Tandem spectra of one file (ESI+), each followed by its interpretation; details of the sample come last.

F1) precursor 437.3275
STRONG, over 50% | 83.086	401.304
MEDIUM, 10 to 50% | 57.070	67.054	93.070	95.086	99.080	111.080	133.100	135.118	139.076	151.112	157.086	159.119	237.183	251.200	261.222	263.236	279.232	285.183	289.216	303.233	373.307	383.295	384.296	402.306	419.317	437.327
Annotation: Ion formula probably C26H45O5+. Confidence 0.69.
Peaks:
  437.327 = C26H45O5+ precursor
  401.304 = C26H41O3+ (loss of 2 H2O)
  383.295 = C26H39O2+ (loss of 3 H2O)
  289.216 = C19H29O2+
  279.232 = C18H31O2+
  263.236 = C18H31O+
  261.222 = C18H29O+
  251.200 = C16H27O2+
  157.086 = C8H13O3+
  151.112 = C10H15O+
  133.100 = C10H13+
  111.080 = C7H11O+
  99.080 = C6H11O+
  95.086 = C7H11+
  93.070 = C7H9+
  83.086 = C6H11+
  67.054 = C5H7+
  57.070 = C4H9+

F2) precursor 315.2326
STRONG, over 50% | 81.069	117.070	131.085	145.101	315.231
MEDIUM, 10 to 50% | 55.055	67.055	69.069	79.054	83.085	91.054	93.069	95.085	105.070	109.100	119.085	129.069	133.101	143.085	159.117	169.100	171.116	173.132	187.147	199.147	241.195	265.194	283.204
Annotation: Ion formula C21H31O2+; adduct and structure open. Confidence 1.00.
Peaks:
  315.231 = C21H31O2+ precursor
  265.194 = C20H25+ (loss of CH6O2)
  241.195 = C18H25+ (loss of C3H6O2)
  199.147 = C15H19+
  187.147 = C14H19+
  173.132 = C13H17+
  171.116 = C13H15+
  169.100 = C13H13+
  159.117 = C12H15+
  145.101 = C11H13+
  143.085 = C11H11+
  133.101 = C10H13+
  131.085 = C10H11+
  129.069 = C10H9+
  119.085 = C9H11+
  117.070 = C9H9+
  105.070 = C8H9+
  95.085 = C7H11+
  93.069 = C7H9+
  91.054 = C7H7+
  83.085 = C6H11+
  81.069 = C6H9+
  79.054 = C6H7+
  69.069 = C5H9+
  67.055 = C5H7+
  55.055 = C4H7+

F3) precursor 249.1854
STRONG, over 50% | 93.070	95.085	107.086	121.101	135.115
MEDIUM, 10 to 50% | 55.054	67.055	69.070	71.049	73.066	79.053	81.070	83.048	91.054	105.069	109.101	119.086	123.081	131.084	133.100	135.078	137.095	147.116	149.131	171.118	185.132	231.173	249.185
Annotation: Ion formula C16H25O2+; adduct and structure open. Confidence 1.00.
Peaks:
  249.185 = C16H25O2+ precursor
  185.132 = C14H17+ (loss of C2H8O2)
  171.118 = C13H15+ (loss of C3H10O2)
  147.116 = C11H15+
  137.095 = C9H13O+
  123.081 = C8H11O+
  121.101 = C9H13+
  119.086 = C9H11+
  109.101 = C8H13+
  107.086 = C8H11+
  105.069 = C8H9+
  95.085 = C7H11+
  93.070 = C7H9+
  91.054 = C7H7+
  81.070 = C6H9+
  79.053 = C6H7+
  73.066 = C4H9O+
  71.049 = C4H7O+
  69.070 = C5H9+
  67.055 = C5H7+
  55.054 = C4H7+

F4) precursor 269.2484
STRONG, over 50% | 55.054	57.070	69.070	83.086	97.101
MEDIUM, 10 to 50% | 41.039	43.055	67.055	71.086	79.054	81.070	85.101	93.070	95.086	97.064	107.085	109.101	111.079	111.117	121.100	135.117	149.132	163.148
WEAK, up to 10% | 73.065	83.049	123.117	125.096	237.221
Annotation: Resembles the [M+H-H2O]+ spectrum of MG 16:1 (m/z 311.2581); the precursor differs by -C2H2O. Ion formula C17H33O2+.
Peaks:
  237.221 = C16H29O+ (loss of CH4O)
  135.117 = C10H15+
  125.096 = C8H13O+
  123.117 = C9H15+
  121.100 = C9H13+
  111.117 = C8H15+
  111.079 = C7H11O+
  109.101 = C8H13+
  107.085 = C8H11+
  97.101 = C7H13+
  97.064 = C6H9O+
  95.086 = C7H11+
  93.070 = C7H9+
  85.101 = C6H13+
  83.086 = C6H11+
  83.049 = C5H7O+
  81.070 = C6H9+
  79.054 = C6H7+
  73.065 = C4H9O+
  71.086 = C5H11+
  69.070 = C5H9+
  67.055 = C5H7+
  57.070 = C4H9+
  55.054 = C4H7+
  43.055 = C3H7+
  41.039 = C3H5+

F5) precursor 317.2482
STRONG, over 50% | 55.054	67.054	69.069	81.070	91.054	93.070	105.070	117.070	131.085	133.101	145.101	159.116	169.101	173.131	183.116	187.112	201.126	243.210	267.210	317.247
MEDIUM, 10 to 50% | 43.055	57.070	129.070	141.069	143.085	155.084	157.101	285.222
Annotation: Ion formula C21H33O2+; adduct and structure open. Confidence 1.00.
Peaks:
  317.247 = C21H33O2+ precursor
  285.222 = C20H29O+ (loss of CH4O)
  267.210 = C20H27+ (loss of CH6O2)
  243.210 = C18H27+ (loss of C3H6O2)
  201.126 = C14H17O+
  187.112 = C13H15O+
  173.131 = C13H17+
  169.101 = C13H13+
  159.116 = C12H15+
  157.101 = C12H13+
  155.084 = C12H11+
  145.101 = C11H13+
  143.085 = C11H11+
  141.069 = C11H9+
  133.101 = C10H13+
  131.085 = C10H11+
  129.070 = C10H9+
  117.070 = C9H9+
  105.070 = C8H9+
  93.070 = C7H9+
  91.054 = C7H7+
  81.070 = C6H9+
  69.069 = C5H9+
  67.054 = C5H7+
  57.070 = C4H9+
  55.054 = C4H7+
  43.055 = C3H7+

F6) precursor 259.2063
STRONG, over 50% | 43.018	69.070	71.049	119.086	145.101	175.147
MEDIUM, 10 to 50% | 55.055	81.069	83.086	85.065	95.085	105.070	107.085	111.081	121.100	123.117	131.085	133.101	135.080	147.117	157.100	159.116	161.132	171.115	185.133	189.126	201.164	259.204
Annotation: Ion formula C18H27O+; adduct and structure open. Likely class: Prenol lipids. Confidence 1.00.
Peaks:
  259.204 = C18H27O+ precursor
  201.164 = C15H21+ (loss of C3H6O)
  185.133 = C14H17+ (loss of C4H10O)
  175.147 = C13H19+ (loss of C5H8O)
  161.132 = C12H17+ (loss of C6H10O)
  159.116 = C12H15+
  147.117 = C11H15+
  145.101 = C11H13+
  135.080 = C9H11O+
  133.101 = C10H13+
  131.085 = C10H11+
  123.117 = C9H15+
  119.086 = C9H11+
  111.081 = C7H11O+
  107.085 = C8H11+
  105.070 = C8H9+
  95.085 = C7H11+
  85.065 = C5H9O+
  83.086 = C6H11+
  81.069 = C6H9+
  71.049 = C4H7O+
  69.070 = C5H9+
  55.055 = C4H7+
  43.018 = C2H3O+

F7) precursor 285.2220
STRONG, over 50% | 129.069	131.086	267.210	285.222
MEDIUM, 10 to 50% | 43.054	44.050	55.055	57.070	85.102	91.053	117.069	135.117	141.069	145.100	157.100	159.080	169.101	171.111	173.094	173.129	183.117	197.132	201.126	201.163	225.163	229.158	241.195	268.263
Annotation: Ion formula C20H29O+; adduct and structure open. Confidence 1.00.
Peaks:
  285.222 = C20H29O+ precursor
  267.210 = C20H27+ (loss of H2O)
  241.195 = C18H25+ (loss of C2H4O)
  229.158 = C16H21O+ (loss of C4H8)
  225.163 = C17H21+ (loss of C3H8O)
  201.163 = C15H21+ (loss of C5H8O)
  197.132 = C15H17+ (loss of C5H12O)
  183.117 = C14H15+
  169.101 = C13H13+
  159.080 = C11H11O+
  157.100 = C12H13+
  141.069 = C11H9+
  135.117 = C10H15+
  131.086 = C10H11+
  129.069 = C10H9+
  117.069 = C9H9+
  57.070 = C4H9+
  55.055 = C4H7+
  43.054 = C3H7+

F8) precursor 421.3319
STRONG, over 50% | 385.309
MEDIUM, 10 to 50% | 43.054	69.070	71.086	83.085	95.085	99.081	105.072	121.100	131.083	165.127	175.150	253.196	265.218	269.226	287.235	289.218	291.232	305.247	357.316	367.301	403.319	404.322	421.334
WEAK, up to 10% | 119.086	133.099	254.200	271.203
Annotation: Ion formula C26H45O4+; adduct and structure open. Confidence 0.98.
Peaks:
  421.334 = C26H45O4+ precursor
  403.319 = C26H43O3+ (loss of H2O)
  385.309 = C26H41O2+ (loss of 2 H2O)
  357.316 = C25H41O+ (loss of CH2O2 + H2O)
  305.247 = C20H33O2+
  291.232 = C19H31O2+
  165.127 = C11H17O+
  121.100 = C9H13+
  119.086 = C9H11+
  99.081 = C6H11O+
  95.085 = C7H11+
  83.085 = C6H11+
  71.086 = C5H11+
  69.070 = C5H9+
  43.054 = C3H7+

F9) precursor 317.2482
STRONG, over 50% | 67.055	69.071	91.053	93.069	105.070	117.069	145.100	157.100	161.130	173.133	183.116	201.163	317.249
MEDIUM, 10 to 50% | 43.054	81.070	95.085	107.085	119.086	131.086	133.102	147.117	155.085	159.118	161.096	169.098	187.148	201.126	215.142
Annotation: Ion formula C21H33O2+; adduct and structure open. Confidence 1.00.
Peaks:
  317.249 = C21H33O2+ precursor
  201.163 = C15H21+
  187.148 = C14H19+
  173.133 = C13H17+
  161.096 = C11H13O+
  155.085 = C12H11+
  147.117 = C11H15+
  145.100 = C11H13+
  133.102 = C10H13+
  131.086 = C10H11+
  119.086 = C9H11+
  117.069 = C9H9+
  107.085 = C8H11+
  105.070 = C8H9+
  95.085 = C7H11+
  91.053 = C7H7+
  81.070 = C6H9+
  69.071 = C5H9+
  67.055 = C5H7+
  43.054 = C3H7+

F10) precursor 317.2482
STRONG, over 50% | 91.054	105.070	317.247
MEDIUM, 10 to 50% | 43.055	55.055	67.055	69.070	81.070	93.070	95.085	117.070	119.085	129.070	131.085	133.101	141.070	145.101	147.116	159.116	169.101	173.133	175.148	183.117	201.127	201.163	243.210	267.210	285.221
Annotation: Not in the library, but it fragments like 6-pentadeca-1,3,6,9-tetraenyloxan-2-one (CCCCCC=CCC=CCC=CC=CC1CCCC(=O)O1) offset by +14.0157 = +CH2. Formula C21H32O2, [M+H]+. Reads as one more CH2 (methylated form or homolog). Treat the relationship as a lead only.
Peaks:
  317.247 = C21H33O2+ precursor
  285.221 = C20H29O+ (loss of CH4O)
  267.210 = C20H27+ (loss of CH6O2)
  243.210 = C18H27+ (loss of C3H6O2)
  201.163 = C15H21+
  201.127 = C14H17O+
  175.148 = C13H19+
  173.133 = C13H17+
  169.101 = C13H13+
  159.116 = C12H15+
  147.116 = C11H15+
  145.101 = C11H13+
  141.070 = C11H9+
  133.101 = C10H13+
  131.085 = C10H11+
  129.070 = C10H9+
  119.085 = C9H11+
  117.070 = C9H9+
  105.070 = C8H9+
  95.085 = C7H11+
  93.070 = C7H9+
  91.054 = C7H7+
  81.070 = C6H9+
  69.070 = C5H9+
  67.055 = C5H7+
  55.055 = C4H7+

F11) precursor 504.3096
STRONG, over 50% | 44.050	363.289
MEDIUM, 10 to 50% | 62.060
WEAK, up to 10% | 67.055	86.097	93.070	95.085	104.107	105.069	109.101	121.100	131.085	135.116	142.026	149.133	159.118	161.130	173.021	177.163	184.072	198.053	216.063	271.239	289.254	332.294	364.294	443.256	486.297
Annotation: [M+H]+ of LPE 20:3, C25H46NO7P (rule-based lipid annotation).
Peaks:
  363.289 = C23H39O3+
  332.294 = C22H38NO+
  216.063 = C5H15NO6P+
  173.021 = C3H10O6P+
  62.060 = C2H8NO+
  44.050 = C2H6N+

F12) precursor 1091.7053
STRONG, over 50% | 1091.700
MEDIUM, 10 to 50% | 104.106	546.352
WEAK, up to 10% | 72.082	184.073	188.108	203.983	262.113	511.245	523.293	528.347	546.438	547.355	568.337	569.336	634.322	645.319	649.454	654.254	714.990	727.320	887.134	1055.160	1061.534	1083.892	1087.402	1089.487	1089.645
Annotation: Not annotated.

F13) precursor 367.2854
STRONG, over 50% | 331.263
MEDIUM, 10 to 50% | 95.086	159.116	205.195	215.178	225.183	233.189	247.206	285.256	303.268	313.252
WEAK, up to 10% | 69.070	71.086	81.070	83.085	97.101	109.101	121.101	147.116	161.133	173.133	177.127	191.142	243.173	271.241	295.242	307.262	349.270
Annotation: Ion formula C22H39O4+; adduct and structure open. Confidence 0.98.
Peaks:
  331.263 = C22H35O2+ (loss of 2 H2O)
  313.252 = C22H33O+ (loss of 3 H2O)
  307.262 = C20H35O2+ (loss of C2H4O2)
  303.268 = C21H35O+ (loss of CH2O2 + H2O)
  295.242 = C22H31+ (loss of H8O4)
  271.241 = C20H31+ (loss of C2H8O4)
  247.206 = C17H27O+
  233.189 = C16H25O+
  205.195 = C15H25+
  177.127 = C12H17O+
  173.133 = C13H17+
  161.133 = C12H17+
  159.116 = C12H15+
  147.116 = C11H15+
  121.101 = C9H13+
  109.101 = C8H13+
  97.101 = C7H13+
  95.086 = C7H11+
  83.085 = C6H11+
  81.070 = C6H9+
  71.086 = C5H11+
  69.070 = C5H9+

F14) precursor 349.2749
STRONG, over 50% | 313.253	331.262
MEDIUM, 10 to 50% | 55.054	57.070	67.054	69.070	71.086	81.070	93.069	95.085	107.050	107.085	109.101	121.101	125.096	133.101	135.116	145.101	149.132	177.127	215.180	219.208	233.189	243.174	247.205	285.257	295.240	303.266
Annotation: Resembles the [M+H-H2O]+ spectrum of Prostaglandin A1 (CCCCCC(O)C=CC1C=CC(=O)C1CCCCCCC(=O)O, m/z 319.2268); the precursor differs by +C2H6. That gives C22H37O3+. The link is tentative.
Peaks:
  331.262 = C22H35O2+ (loss of H2O)
  313.253 = C22H33O+ (loss of 2 H2O)
  285.257 = C21H33+ (loss of CH2O2 + H2O)
  233.189 = C16H25O+
  215.180 = C16H23+
  177.127 = C12H17O+
  149.132 = C11H17+
  145.101 = C11H13+
  135.116 = C10H15+
  133.101 = C10H13+
  125.096 = C8H13O+
  121.101 = C9H13+
  109.101 = C8H13+
  107.085 = C8H11+
  107.050 = C7H7O+
  95.085 = C7H11+
  93.069 = C7H9+
  81.070 = C6H9+
  69.070 = C5H9+
  67.054 = C5H7+
  57.070 = C4H9+
  55.054 = C4H7+

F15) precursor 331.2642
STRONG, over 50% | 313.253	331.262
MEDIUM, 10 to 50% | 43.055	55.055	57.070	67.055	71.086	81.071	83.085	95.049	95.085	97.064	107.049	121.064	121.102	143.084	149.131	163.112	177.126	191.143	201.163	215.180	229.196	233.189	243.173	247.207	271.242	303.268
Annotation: Ion formula C22H35O2+; adduct and structure open. Confidence 1.00.
Peaks:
  331.262 = C22H35O2+ precursor
  313.253 = C22H33O+ (loss of H2O)
  303.268 = C21H35O+ (loss of CO)
  271.242 = C20H31+ (loss of C2H4O2)
  243.173 = C17H23O+ (loss of C5H12O)
  233.189 = C16H25O+ (loss of C6H10O)
  201.163 = C15H21+
  191.143 = C13H19O+
  177.126 = C12H17O+
  163.112 = C11H15O+
  121.102 = C9H13+
  121.064 = C8H9O+
  107.049 = C7H7O+
  97.064 = C6H9O+
  95.085 = C7H11+
  95.049 = C6H7O+
  83.085 = C6H11+
  71.086 = C5H11+
  67.055 = C5H7+
  57.070 = C4H9+
  55.055 = C4H7+
  43.055 = C3H7+

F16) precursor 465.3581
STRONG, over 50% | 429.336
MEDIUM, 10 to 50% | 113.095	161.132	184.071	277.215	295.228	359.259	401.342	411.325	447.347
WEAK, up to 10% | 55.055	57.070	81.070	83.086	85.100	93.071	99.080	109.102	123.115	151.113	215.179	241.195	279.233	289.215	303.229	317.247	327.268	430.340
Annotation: Ion formula C28H49O5+; adduct and structure open. Confidence 0.94.
Peaks:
  447.347 = C28H47O4+ (loss of H2O)
  429.336 = C28H45O3+ (loss of 2 H2O)
  411.325 = C28H43O2+ (loss of 3 H2O)
  401.342 = C27H45O2+ (loss of CH2O2 + H2O)
  317.247 = C21H33O2+
  289.215 = C19H29O2+
  277.215 = C18H29O2+
  241.195 = C18H25+
  215.179 = C16H23+
  161.132 = C12H17+
  113.095 = C7H13O+
  99.080 = C6H11O+
  93.071 = C7H9+
  85.100 = C6H13+
  83.086 = C6H11+
  81.070 = C6H9+
  57.070 = C4H9+
  55.055 = C4H7+

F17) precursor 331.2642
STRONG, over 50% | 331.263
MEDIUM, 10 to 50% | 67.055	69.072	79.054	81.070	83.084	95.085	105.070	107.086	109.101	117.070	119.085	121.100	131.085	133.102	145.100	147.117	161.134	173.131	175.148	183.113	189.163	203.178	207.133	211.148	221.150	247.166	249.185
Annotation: Ion formula C22H35O2+; adduct and structure open. Confidence 1.00.
Peaks:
  331.263 = C22H35O2+ precursor
  249.185 = C16H25O2+ (loss of C6H10)
  189.163 = C14H21+
  175.148 = C13H19+
  147.117 = C11H15+
  133.102 = C10H13+
  131.085 = C10H11+
  119.085 = C9H11+
  117.070 = C9H9+
  109.101 = C8H13+
  107.086 = C8H11+
  105.070 = C8H9+
  95.085 = C7H11+
  81.070 = C6H9+
  79.054 = C6H7+
  67.055 = C5H7+

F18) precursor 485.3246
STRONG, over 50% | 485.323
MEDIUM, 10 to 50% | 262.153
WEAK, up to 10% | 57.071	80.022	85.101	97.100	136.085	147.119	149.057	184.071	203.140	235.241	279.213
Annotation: Ion formula C28H46NaO5+; adduct and structure open. This ion alone may not settle the call. Confidence 0.95.
Peaks:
  485.323 = C28H46NaO5+ precursor
  235.241 = C17H31+
  203.140 = C12H20NaO+
  149.057 = C7H10NaO2+
  97.100 = C7H13+
  85.101 = C6H13+

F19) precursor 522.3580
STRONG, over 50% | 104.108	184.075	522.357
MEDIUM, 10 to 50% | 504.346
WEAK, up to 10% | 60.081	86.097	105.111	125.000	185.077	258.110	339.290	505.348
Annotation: Ion formula C26H53NO7P+; adduct and structure open. Likely class: Glycerophospholipids. Confidence 1.00.
Peaks:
  522.357 = C26H53NO7P+ precursor
  504.346 = C26H51NO6P+ (loss of H2O)
  184.075 = C12H10NO+
  86.097 = C5H12N+

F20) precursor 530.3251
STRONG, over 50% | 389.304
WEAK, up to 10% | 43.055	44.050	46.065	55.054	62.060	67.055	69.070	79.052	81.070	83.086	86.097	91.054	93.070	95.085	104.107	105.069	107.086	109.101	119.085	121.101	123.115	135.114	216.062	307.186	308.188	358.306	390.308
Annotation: LPE 22:4, C27H48NO7P, [M+H]+; lysophosphatidylethanolamine by its class-specific fragments.
Peaks:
  389.304 = C25H41O3+
  81.070 = C6H9+
  67.055 = C5H7+
  44.050 = C2H6N+

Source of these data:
Organism: Homo sapiens
Instrument: 6545 Q-TOF LC/MS
Study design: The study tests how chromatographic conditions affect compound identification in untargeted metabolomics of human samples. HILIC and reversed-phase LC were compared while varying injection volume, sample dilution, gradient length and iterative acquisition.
Sample metadata: dose: 20 uL injection
Title: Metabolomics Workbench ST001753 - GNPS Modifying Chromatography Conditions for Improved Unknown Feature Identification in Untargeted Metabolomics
